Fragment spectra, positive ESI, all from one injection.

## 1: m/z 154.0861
# TOP (over 60%)
70.0651 [C4H8N+]
# HIGH (25 to 60%)
77.8818,81.0469,95.0607,112.0866,136.0755 [C8H10NO+],154.0862 [C8H12NO2+ (precursor)]
ID: The ion is C8H12NO2+. Retention 25.4 min. Energy setting: 40.

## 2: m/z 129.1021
# TOP (over 60%)
86.0964 [C5H12N+]
# HIGH (25 to 60%)
72.0808 [C4H10N+]
# MID (5 to 25%)
60.0559,86.0601 [C4H8NO+],114.0915,114.1026
# LOW (up to 5%)
69.0700 [C5H9+],90.0549
ID: The ion is C6H13N2O+. Retention 25.6 min. Energy setting: 40.

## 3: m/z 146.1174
# TOP (over 60%)
57.0338 [C3H5O+]
# HIGH (25 to 60%)
56.0497 [C3H6N+],72.0444 [C3H6NO+],72.0808 [C4H10N+],87.0441 [C4H7O2+]
# MID (5 to 25%)
58.0654 [C3H8N+],69.0334 [C4H5O+],75.0919,82.0650 [C5H8N+],84.0445 [C4H6NO+],84.0806 [C5H10N+],86.0600 [C4H8NO+],86.0962 [C5H12N+],98.0602 [C5H8NO+],105.0545,105.0701,112.0758 [C6H10NO+],112.1120,128.0707,129.1020
# LOW (up to 5%)
104.0704 [C4H10NO2+],129.1387
ID: The ion is C7H16NO2+. Retention 25.6 min. Energy setting: 40.

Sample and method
Organism or sample type: Mus musculus
Mass spectrometer: Thermo Q Exactive Orbitrap
Preparation in this study: T cells washed with saline, extracted in 80% methanol with three freeze-thaw cycles, overnight at -20 C; supernatant analysed by HILIC (XBridge Amide) LC-MS/MS on Q Exactive Orbitrap, polarity switching.
Study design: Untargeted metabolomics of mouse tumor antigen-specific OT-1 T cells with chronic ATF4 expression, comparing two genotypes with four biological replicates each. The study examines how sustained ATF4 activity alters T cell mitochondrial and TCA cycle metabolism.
Material: T cells
Extract: 80% methanol
Sample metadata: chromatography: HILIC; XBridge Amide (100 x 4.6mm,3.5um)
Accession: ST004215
